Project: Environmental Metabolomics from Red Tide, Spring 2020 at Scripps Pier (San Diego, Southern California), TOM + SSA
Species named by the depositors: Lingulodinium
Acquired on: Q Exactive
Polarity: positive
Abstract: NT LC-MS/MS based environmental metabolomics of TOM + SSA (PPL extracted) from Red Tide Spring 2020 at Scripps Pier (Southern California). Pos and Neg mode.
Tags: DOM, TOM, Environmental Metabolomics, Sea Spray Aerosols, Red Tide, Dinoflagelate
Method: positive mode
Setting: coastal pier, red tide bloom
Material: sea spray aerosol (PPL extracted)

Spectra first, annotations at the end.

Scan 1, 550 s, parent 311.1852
81.0705 Th, 11 C6H9+
93.0704 Th, 7 C7H9+
95.0860 Th, 14 C7H11+
105.0703 Th, 7 C8H9+
107.0859 Th, 9 C8H11+
109.0651 Th, 7 C7H9O+
109.1016 Th, 14 C8H13+
119.0494 Th, 15 C8H7O+
119.0855 Th, 7 C9H11+
121.1014 Th, 10
123.0807 Th, 7
123.1170 Th, 8 C9H15+
131.0857 Th, 7 C10H11+
153.0547 Th, 11 C8H9O3+
191.1069 Th, 6 C12H15O2+
209.1173 Th, 100 C12H17O3+
237.1121 Th, 78 C13H17O4+ (loss of C4H10O)
255.1225 Th, 14 C13H19O5+ (loss of C4H8)
275.2004 Th, 10
293.1743 Th, 10
293.2105 Th, 11
311.1850 Th, 8 C17H27O5+ (precursor)
Scan 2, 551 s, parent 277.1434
81.0706 Th, 3
93.0704 Th, 3
95.0496 Th, 3
95.0861 Th, 5 C7H11+
107.0860 Th, 4 C8H11+
109.0650 Th, 2
109.1015 Th, 2
119.0861 Th, 2
121.1013 Th, 4
123.0807 Th, 3
149.0234 Th, 100 C8H5O3+
159.1169 Th, 2
161.0598 Th, 4
171.1382 Th, 3
175.0754 Th, 11 C11H11O2+
203.0704 Th, 6 C12H11O3+ (loss of C4H10O)
217.1243 Th, 2
217.1588 Th, 4
221.0805 Th, 3
259.1328 Th, 6 C16H19O3+ (loss of H2O)
259.1691 Th, 5
277.1434 Th, 11 C16H21O4+ (precursor)
Scan 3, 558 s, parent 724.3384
87.0446 Th, 25 C4H7O2+
89.0603 Th, 4
105.0552 Th, 3
155.0704 Th, 100 C8H11O3+
173.0810 Th, 15 C8H13O4+
191.0914 Th, 4
241.1072 Th, 12 C12H17O5+
259.1178 Th, 22 C12H19O6+
277.1279 Th, 5 C12H21O7+
345.1543 Th, 16 C16H25O8+
363.1660 Th, 3
431.1933 Th, 5 C20H31O10+
Scan 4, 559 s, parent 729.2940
81.0705 Th, 3
85.0292 Th, 3
89.0605 Th, 3
93.0706 Th, 3
95.0863 Th, 4 C7H11+
107.0861 Th, 3
109.0656 Th, 4 C7H9O+
109.1017 Th, 3
137.0962 Th, 3
195.0630 Th, 44 C8H12NaO4+
213.0733 Th, 9 C8H14NaO5+
281.0999 Th, 75 C12H18NaO6+
299.1097 Th, 15 C12H20NaO7+
367.1362 Th, 36 C16H24NaO8+
385.1473 Th, 15 C16H26NaO9+
453.1735 Th, 23 C20H30NaO10+
471.1853 Th, 13 C20H32NaO11+
539.2097 Th, 13 C24H36NaO12+
557.2217 Th, 8 C24H38NaO13+
625.2441 Th, 5
643.2595 Th, 4
729.2939 Th, 100 C32H50NaO17+ (precursor)
Scan 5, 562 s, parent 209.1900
81.0705 Th, 13 C6H9+
83.0861 Th, 18 C6H11+
84.9603 Th, 10
85.1018 Th, 12 C6H13+
93.0704 Th, 16 C7H9+
95.0860 Th, 43 C7H11+
97.0653 Th, 11 C6H9O+
107.0859 Th, 31 C8H11+
109.0652 Th, 11 C7H9O+
109.1016 Th, 23 C8H13+
111.0808 Th, 11 C7H11O+ (loss of C7H14)
121.1015 Th, 23
125.0963 Th, 36 C8H13O+ (loss of C6H12)
135.1170 Th, 36 C10H15+ (loss of C4H10O)
149.0963 Th, 12
149.1326 Th, 14 C11H17+ (loss of C3H8O)
153.1275 Th, 55 C10H17O+ (loss of C4H8)
163.1118 Th, 10
167.1432 Th, 10 C11H19O+ (loss of C3H6)
191.1430 Th, 9
191.1796 Th, 13 C14H23+ (loss of H2O)
209.1900 Th, 100 C14H25O+ (precursor)
Scan 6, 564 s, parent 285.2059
81.0705 Th, 39 C6H9+
83.0861 Th, 25 C6H11+
93.0704 Th, 36 C7H9+
95.0497 Th, 25 C6H7O+
95.0861 Th, 48 C7H11+
97.1017 Th, 21 C7H13+
101.0602 Th, 32 C5H9O2+
107.0859 Th, 27 C8H11+
109.1015 Th, 35 C8H13+
119.0858 Th, 26 C9H11+
121.1014 Th, 33
133.1013 Th, 30 C10H13+
137.0962 Th, 21 C9H13O+
147.1170 Th, 26 C11H15+
151.1119 Th, 24 C10H15O+
203.1796 Th, 24 C15H23+ (loss of CH6O4)
207.1378 Th, 23 C13H19O2+ (loss of C3H10O2)
221.1899 Th, 29 C15H25O+ (loss of CH2O2 + H2O)
225.1485 Th, 41 C13H21O3+ (loss of C3H8O)
225.1840 Th, 22
249.1849 Th, 100 C16H25O2+ (loss of 2 H2O)
267.1955 Th, 94 C16H27O3+ (loss of H2O)
Scan 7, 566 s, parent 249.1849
81.0706 Th, 34 C6H9+
91.0547 Th, 24 C7H7+
93.0704 Th, 43 C7H9+
95.0860 Th, 46 C7H11+
105.0704 Th, 26 C8H9+
107.0859 Th, 56 C8H11+
109.1016 Th, 35 C8H13+
119.0858 Th, 36 C9H11+
121.1014 Th, 46
123.0806 Th, 22
125.0964 Th, 24 C8H13O+
133.1014 Th, 37 C10H13+
135.1168 Th, 23 C10H15+
145.1013 Th, 22 C11H13+
147.1167 Th, 28 C11H15+
149.0961 Th, 22 C10H13O+
189.1277 Th, 28 C13H17O+ (loss of C3H8O)
191.1069 Th, 24 C12H15O2+ (loss of C4H10)
203.1434 Th, 28 C14H19O+ (loss of C2H6O)
231.1381 Th, 51
231.1739 Th, 36 C16H23O+ (loss of H2O)
249.1860 Th, 100 C16H25O2+ (precursor)
Scan 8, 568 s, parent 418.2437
81.0705 Th, 10 C6H9+
83.0497 Th, 9 C5H7O+
95.0497 Th, 8 C6H7O+
95.0860 Th, 13 C7H11+
97.0653 Th, 8 C6H9O+
99.0446 Th, 9 C5H7O2+
101.0601 Th, 27 C5H9O2+
105.0704 Th, 8 C8H9+
107.0860 Th, 9 C8H11+
109.1015 Th, 14 C8H13+
111.0444 Th, 54 C6H7O2+
119.0494 Th, 16 C8H7O+
119.0858 Th, 9 C9H11+
129.0548 Th, 58 C6H9O3+
147.0652 Th, 34 C6H11O4+
175.0155 Th, 12
183.1017 Th, 27 C10H15O3+
201.1121 Th, 100 C10H17O4+
289.0468 Th, 11
329.1598 Th, 13 C16H25O7+ (loss of C4H11NO)
345.1098 Th, 39
401.2173 Th, 30 C20H33O8+ (loss of NH3)
Scan 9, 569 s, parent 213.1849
79.0548 Th, 13 C6H7+
81.0705 Th, 58 C6H9+
83.0861 Th, 20 C6H11+
85.0653 Th, 13 C5H9O+
93.0704 Th, 33 C7H9+
95.0860 Th, 100 C7H11+
97.0652 Th, 12 C6H9O+
97.1016 Th, 13 C7H13+
99.0446 Th, 12 C5H7O2+
99.0809 Th, 12 C6H11O+
107.0859 Th, 38 C8H11+
109.1016 Th, 29 C8H13+
111.0808 Th, 13 C7H11O+
113.0964 Th, 11 C7H13O+
121.1014 Th, 44
135.1170 Th, 34 C10H15+ (loss of C3H10O2)
149.0961 Th, 12
149.1329 Th, 13 C11H17+ (loss of C2H8O2)
177.1638 Th, 27 C13H21+ (loss of 2 H2O)
195.1014 Th, 15
195.1380 Th, 16
213.1847 Th, 94 C13H25O2+ (precursor)
Scan 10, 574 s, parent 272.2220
79.0548 Th, 3
81.0705 Th, 14 C6H9+
83.0861 Th, 9 C6H11+
93.0704 Th, 6 C7H9+
95.0860 Th, 13 C7H11+
97.0652 Th, 5 C6H9O+
97.1016 Th, 8 C7H13+
107.0859 Th, 10 C8H11+
109.1016 Th, 6 C8H13+
111.0807 Th, 5 C7H11O+
121.1014 Th, 10
135.1169 Th, 5 C10H15+
163.1481 Th, 21 C12H19+
173.1325 Th, 7 C13H17+ (loss of C2H13NO3)
180.1746 Th, 25 C12H22N+ (loss of C3H8O3)
181.1586 Th, 10 C12H21O+ (loss of C3H9NO2)
198.1853 Th, 5 C12H24NO+ (loss of C3H6O2)
208.1695 Th, 10 C13H22NO+ (loss of C2H8O2)
226.1801 Th, 100 C13H24NO2+ (loss of C2H6O)
237.1849 Th, 13 C15H25O2+ (loss of H2O + NH3)
254.2476 Th, 6
255.1953 Th, 5 C15H27O3+ (loss of NH3)
Scan 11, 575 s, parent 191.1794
79.0549 Th, 9 C6H7+
81.0705 Th, 8 C6H9+
83.0861 Th, 16 C6H11+
91.0548 Th, 20 C7H7+
93.0704 Th, 30 C7H9+ (loss of C7H14)
95.0860 Th, 15 C7H11+ (loss of C7H12)
105.0704 Th, 16 C8H9+ (loss of C6H14)
107.0859 Th, 57 C8H11+ (loss of C6H12)
109.1016 Th, 11 C8H13+ (loss of C6H10)
119.0859 Th, 32 C9H11+ (loss of C5H12)
121.1014 Th, 44
131.0857 Th, 9
133.1013 Th, 14 C10H13+ (loss of C4H10)
135.0807 Th, 11
135.1169 Th, 100 C10H15+ (loss of C4H8)
145.1014 Th, 13
149.0964 Th, 9
149.1326 Th, 18 C11H17+ (loss of C3H6)
163.0390 Th, 12
173.0966 Th, 8
173.1325 Th, 13
191.1794 Th, 35 C14H23+ (precursor)
Scan 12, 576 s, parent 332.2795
79.0548 Th, 3
81.0705 Th, 8 C6H9+
83.0861 Th, 16 C6H11+
91.0547 Th, 4
93.0704 Th, 15 C7H9+
95.0860 Th, 45 C7H11+
97.0653 Th, 11 C6H9O+
97.1017 Th, 4
105.0703 Th, 3
107.0859 Th, 30 C8H11+
109.1016 Th, 28 C8H13+
111.0808 Th, 5 C7H11O+
119.0858 Th, 7 C9H11+
121.1014 Th, 26
123.1170 Th, 5 C9H15+
125.0964 Th, 6 C8H13O+
135.1169 Th, 100 C10H15+
149.1326 Th, 13 C11H17+
153.1275 Th, 24 C10H17O+
191.1795 Th, 29
209.1899 Th, 7
314.2693 Th, 3
Scan 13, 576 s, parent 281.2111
81.0705 Th, 58 C6H9+
83.0862 Th, 24 C6H11+
93.0705 Th, 38 C7H9+
95.0860 Th, 82 C7H11+
105.0703 Th, 21 C8H9+
107.0860 Th, 46 C8H11+
109.0651 Th, 26 C7H9O+
109.1016 Th, 63 C8H13+
119.0858 Th, 24 C9H11+
121.1015 Th, 40
123.0808 Th, 30
123.1171 Th, 35 C9H15+
133.1014 Th, 29 C10H13+
135.1170 Th, 35 C10H15+
137.0964 Th, 27 C9H13O+
147.1170 Th, 23 C11H15+
149.1325 Th, 30 C11H17+
161.1328 Th, 25 C12H17+
245.1901 Th, 27 C17H25O+ (loss of 2 H2O)
263.1652 Th, 25
263.2010 Th, 100 C17H27O2+ (loss of H2O)
281.2111 Th, 69 C17H29O3+ (precursor)
Scan 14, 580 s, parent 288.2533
81.0705 Th, 4 C6H9+
83.0862 Th, 4 C6H11+
88.0763 Th, 50 C4H10NO+
95.0861 Th, 6 C7H11+
97.0654 Th, 2
106.0867 Th, 100 C4H12NO2+
109.1016 Th, 3 C8H13+
121.1014 Th, 2
123.1171 Th, 2
135.1172 Th, 3
161.1325 Th, 2
179.1433 Th, 2
197.1535 Th, 2
217.1949 Th, 2
227.2006 Th, 23 C14H27O2+ (loss of C2H7NO)
235.2054 Th, 3
253.2159 Th, 2
270.2420 Th, 4
270.2726 Th, 3
288.2542 Th, 12 C16H34NO3+ (precursor)
Scan 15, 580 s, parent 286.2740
81.0705 Th, 3
86.0607 Th, 7 C4H8NO+
93.0702 Th, 2
95.0861 Th, 4 C7H11+
100.0762 Th, 18 C5H10NO+
104.0710 Th, 4 C4H10NO2+
107.0863 Th, 2
109.1015 Th, 4
121.1015 Th, 3
123.1170 Th, 3
135.1168 Th, 2
139.0753 Th, 3
226.2524 Th, 3
233.1905 Th, 2
250.1884 Th, 3
251.2005 Th, 11
268.2635 Th, 100 C17H34NO+ (loss of H2O)
269.1751 Th, 5
286.2754 Th, 44 C17H36NO2+ (precursor)
Scan 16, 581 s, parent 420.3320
81.0705 Th, 7 C6H9+
83.0861 Th, 15 C6H11+
89.0603 Th, 40
93.0704 Th, 16 C7H9+
95.0860 Th, 30 C7H11+
97.0653 Th, 9 C6H9O+
107.0859 Th, 30 C8H11+
109.1016 Th, 24 C8H13+
119.0494 Th, 6 C8H7O+
119.0858 Th, 7 C9H11+
121.1015 Th, 27
123.1171 Th, 5 C9H15+
125.0963 Th, 8 C8H13O+
133.0861 Th, 23
135.1170 Th, 100 C10H15+
149.1326 Th, 12 C11H17+
151.0966 Th, 20 C6H15O4+
153.1275 Th, 13 C10H17O+
177.1125 Th, 5
191.1795 Th, 28 C14H23+
195.1228 Th, 78 C8H19O5+
209.1899 Th, 6 C14H25O+
Scan 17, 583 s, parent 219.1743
81.0705 Th, 2 C6H9+
93.0704 Th, 2 C7H9+
95.0861 Th, 3 C7H11+
105.0704 Th, 3 C8H9+
107.0860 Th, 3 C8H11+
109.1016 Th, 2 C8H13+
119.0859 Th, 4 C9H11+
121.1015 Th, 4
131.0857 Th, 3 C10H11+ (loss of C5H12O)
133.1014 Th, 3 C10H13+ (loss of C5H10O)
135.1169 Th, 2 C10H15+ (loss of C5H8O)
145.1014 Th, 3 C11H13+ (loss of C4H10O)
159.0807 Th, 2
159.1169 Th, 4 C12H15+ (loss of C3H8O)
161.0963 Th, 2 C11H13O+ (loss of C4H10)
161.1325 Th, 3 C12H17+ (loss of C3H6O)
173.1329 Th, 2 C13H17+ (loss of C2H6O)
177.0913 Th, 2
201.1274 Th, 2
201.1636 Th, 3 C15H21+ (loss of H2O)
203.1432 Th, 17 C14H19O+ (loss of CH4)
219.1744 Th, 100 C15H23O+ (precursor)
Scan 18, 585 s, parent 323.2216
81.0705 Th, 15 C6H9+
95.0860 Th, 12 C7H11+
107.0859 Th, 7 C8H11+
109.0652 Th, 7 C7H9O+
109.1016 Th, 8 C8H13+
111.0444 Th, 12 C6H7O2+
121.1015 Th, 6
125.0599 Th, 5 C7H9O2+
133.1012 Th, 5 C10H13+
137.0598 Th, 100 C8H9O2+
147.1170 Th, 7 C11H15+
149.0961 Th, 5 C10H13O+
149.1326 Th, 5 C11H17+
161.0963 Th, 7 C11H13O+
161.1324 Th, 6 C12H17+
175.1118 Th, 7 C12H15O+
231.2108 Th, 6 C17H27+ (loss of C2H4O4)
241.1949 Th, 5 C18H25+ (loss of CH6O4)
259.2057 Th, 11 C18H27O+ (loss of CH2O2 + H2O)
277.2162 Th, 10 C18H29O2+ (loss of CH2O2)
305.2112 Th, 39 C19H29O3+ (loss of H2O)
323.2212 Th, 18 C19H31O4+ (precursor)
Scan 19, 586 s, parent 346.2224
81.0705 Th, 23 C6H9+
83.0861 Th, 15 C6H11+
87.0446 Th, 36 C4H7O2+
95.0860 Th, 38 C7H11+
97.1016 Th, 19 C7H13+
107.0859 Th, 14 C8H11+
109.1015 Th, 29 C8H13+
111.1172 Th, 12 C8H15+
119.0858 Th, 20 C9H11+
121.1014 Th, 12
123.0807 Th, 31
123.1170 Th, 15 C9H15+
133.1013 Th, 31 C10H13+
137.0962 Th, 27 C9H13O+
141.0910 Th, 26 C8H13O2+
147.1168 Th, 29 C11H15+
149.1326 Th, 16 C11H17+
151.1118 Th, 18 C10H15O+
163.1481 Th, 17 C12H19+
165.1638 Th, 35 C12H21+
189.1638 Th, 100 C14H21+
207.1744 Th, 88 C14H23O+
Scan 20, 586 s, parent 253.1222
81.0705 Th, 14 C6H9+
93.0704 Th, 8 C7H9+
95.0861 Th, 16 C7H11+
105.0703 Th, 7 C8H9+
107.0860 Th, 11 C8H11+
109.1015 Th, 13
119.0858 Th, 11 C9H11+
121.1015 Th, 9
123.0807 Th, 6
123.1171 Th, 7
133.1014 Th, 10 C10H13+
135.1169 Th, 7
137.0963 Th, 6 C9H13O+
147.1169 Th, 8
161.1324 Th, 7
175.0754 Th, 83 C11H11O2+ (loss of C6H6)
207.0807 Th, 11 C15H11O+ (loss of C2H6O)
217.1948 Th, 8
225.1849 Th, 8
235.1119 Th, 100 C17H15O+ (loss of H2O)
235.1682 Th, 11
253.1221 Th, 68 C17H17O2+ (precursor)
Scan 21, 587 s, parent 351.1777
81.0705 Th, 4 C6H9+
93.0704 Th, 3 C7H9+
95.0860 Th, 5 C7H11+
99.0445 Th, 2 C5H7O2+
105.0704 Th, 2 C8H9+
107.0860 Th, 3 C8H11+
109.0653 Th, 3 C7H9O+
109.1016 Th, 4 C8H13+
111.0808 Th, 2 C7H11O+
113.0600 Th, 2 C6H9O2+
119.0857 Th, 2 C9H11+
121.1014 Th, 3
123.0805 Th, 4
133.1012 Th, 2 C10H13+
135.1166 Th, 2 C10H15+
137.0961 Th, 3 C9H13O+
247.1669 Th, 19 C14H24NaO2+
265.1775 Th, 5 C14H26NaO3+ (loss of C3H2O3)
291.1933 Th, 2
307.1880 Th, 47 C16H28NaO4+ (loss of CO2)
333.2427 Th, 2
351.1778 Th, 100 C17H28NaO6+ (precursor)
Scan 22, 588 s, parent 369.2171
91.0548 Th, 4 C7H7+
93.0705 Th, 3 C7H9+
95.0861 Th, 2
105.0704 Th, 3 C8H9+
109.0652 Th, 3
109.1016 Th, 2
123.0808 Th, 3
133.0650 Th, 19 C9H9O+
149.0598 Th, 100 C9H9O2+
167.0856 Th, 26
Scan 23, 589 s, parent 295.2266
81.0705 Th, 81 C6H9+
83.0862 Th, 35 C6H11+
93.0705 Th, 49 C7H9+
95.0861 Th, 100 C7H11+
97.0653 Th, 31 C6H9O+
107.0860 Th, 64 C8H11+
109.0653 Th, 37 C7H9O+
109.1016 Th, 85 C8H13+
111.0808 Th, 31 C7H11O+
119.0859 Th, 41 C9H11+
121.1015 Th, 48
123.0807 Th, 46
123.1171 Th, 44 C9H15+
133.1014 Th, 36 C10H13+
135.1171 Th, 38 C10H15+
137.0963 Th, 33 C9H13O+
149.1328 Th, 32 C11H17+
221.0444 Th, 37
259.1686 Th, 37
277.1807 Th, 38
277.2166 Th, 73 C18H29O2+ (loss of H2O)
295.2266 Th, 87 C18H31O3+ (precursor)
Scan 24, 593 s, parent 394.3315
81.0705 Th, 3 C6H9+
85.0655 Th, 1 C5H9O+
88.0763 Th, 2 C4H10NO+
93.0704 Th, 2 C7H9+
95.0861 Th, 2 C7H11+
98.0969 Th, 16 C6H12N+
107.0859 Th, 2 C8H11+
109.1016 Th, 2 C8H13+
112.1126 Th, 1 C7H14N+
114.0915 Th, 2 C6H12NO+
116.1073 Th, 9 C6H14NO+
119.0860 Th, 1 C9H11+
121.1014 Th, 2
123.0808 Th, 1
134.1178 Th, 2 C6H16NO2+
135.0806 Th, 2
149.0961 Th, 2 C10H13O+
156.1384 Th, 11 C9H18NO+
174.1490 Th, 23 C9H20NO2+
261.2212 Th, 3 C18H29O+
376.3212 Th, 18 C24H42NO2+ (loss of H2O)
394.3317 Th, 100 C24H44NO3+ (precursor)
Scan 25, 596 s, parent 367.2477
81.0705 Th, 17 C6H9+
93.0705 Th, 13 C7H9+
95.0861 Th, 21 C7H11+
105.0704 Th, 14 C8H9+
107.0860 Th, 20 C8H11+
109.0652 Th, 15 C7H9O+
109.1016 Th, 22 C8H13+
111.0808 Th, 18 C7H11O+
119.0859 Th, 12 C9H11+
121.1015 Th, 15
123.0807 Th, 100
127.0756 Th, 32
131.0856 Th, 13 C10H11+
145.1013 Th, 14 C11H13+
147.1170 Th, 14 C11H15+
163.1116 Th, 15 C11H15O+
207.1380 Th, 14 C13H19O2+
219.1380 Th, 17 C14H19O2+
291.1956 Th, 26 C18H27O3+ (loss of C3H8O2)
331.2276 Th, 25 C21H31O3+ (loss of 2 H2O)
349.2370 Th, 25 C21H33O4+ (loss of H2O)
367.2469 Th, 37 C21H35O5+ (precursor)

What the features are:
1 (311.1852): Composition C17H27O5+; not identified further.
2 (277.1434): Composition C16H21O4+; not identified further.
3 (724.3384): Ion C32H54NO17+, likely [M+NH4]+ of C32H50O17; structure open. Class: Carboxylic acids and derivatives.
Candidates for C32H50O17 [M+NH4]+, with the chance of each: 0.24 CC(O)CC(=O)OC(C)CC(=O)OC(C)CC(=O)OC(C)CC(=O)OC(C)CC(=O)OC(C)CC(=O)OC(C)CC(=O)OC(C)CC(=O)O (in silico) | 0.76 none of these
4 (729.2940): Ion C32H50NaO17+, likely [M+Na]+ of C32H50O17; structure open. Class: Carboxylic acids and derivatives.
Candidates for C32H50O17 [M+Na]+, with the chance of each: 0.23 CC(O)CC(=O)OC(C)CC(=O)OC(C)CC(=O)OC(C)CC(=O)OC(C)CC(=O)OC(C)CC(=O)OC(C)CC(=O)OC(C)CC(=O)O (in silico) | 0.77 none of these
5 (209.1900): Composition C14H25O+; not identified further.
6 (285.2059): Composition C16H29O4+; not identified further.
7 (249.1849): Composition C16H25O2+; not identified further.
8 (418.2437): Composition C20H36NO8+; not identified further.
9 (213.1849): Composition C13H25O2+; not identified further.
10 (272.2220): Composition C15H30NO3+; not identified further.
11 (191.1794): Composition C14H23+; not identified further. May be an in-source fragment.
12 (332.2795): Ion C18H38NO4+, likely [M+NH4]+ of C18H34O4; structure open.
Candidates for C18H34O4 [M+NH4]+, with the chance of each: 0.29 CC(C)CC(C)(C#CC(C)(CC(C)C)OCCO)OCCO | 0.71 none of these
13 (281.2111): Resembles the [M+H-H2O]+ spectrum of 5-hydroxyculmorin (CC1(C)C(O)CCC2(C)C3C(O)CC2(C)C(O)C31, m/z 237.1849); the precursor differs by +C2H4O. That gives C17H29O3+. The scaffold is a hypothesis.
14 (288.2533): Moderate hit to Lauryl diethanolamide, CCCCCCCCCCCC(=O)N(CCO)CCO; C16H33NO3 as [M+H]+. The formula is firmer than the structure. Branching and double-bond position are not determined by this spectrum. Class: Fatty Acyls.
15 (286.2740): Composition C17H36NO2+; not identified further.
16 (420.3320): Ion C22H46NO6+, likely [M+NH4]+ of C22H42O6; structure open.
17 (219.1743): Composition C15H23O+; not identified further.
18 (323.2216): Ion C19H31O4+, likely [M+H]+ of C19H30O4; structure open.
19 (346.2224): Composition C17H32NO6+; not identified further.
20 (253.1222): Best formula C17H16O2 as [M+H]+; not identified further.
21 (351.1777): Ion C17H28NaO6+, likely [M+Na]+ of C17H28O6; structure open.
22 (369.2171): [M+H]+ of C22H28N2O3. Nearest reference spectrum Methoxyfenozide, COc1cccc(C(=O)NN(C(=O)c2cc(C)cc(C)c2)C(C)(C)C)c1C; the fit is partial, so an isomer is as likely. Compound class: Benzene and substituted derivatives.
23 (295.2266): Composition C18H31O3+; not identified further.
24 (394.3315): Ion C24H44NO3+, likely [M+H]+ of C24H43NO3; structure open.
25 (367.2477): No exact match. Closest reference: FA 18:2;O3 ([M+H-H2O]+ 311.2217), shifted by +56.0262 (+C3H4O). Ion formula C21H35O5+. The formula is firmer than the structure.
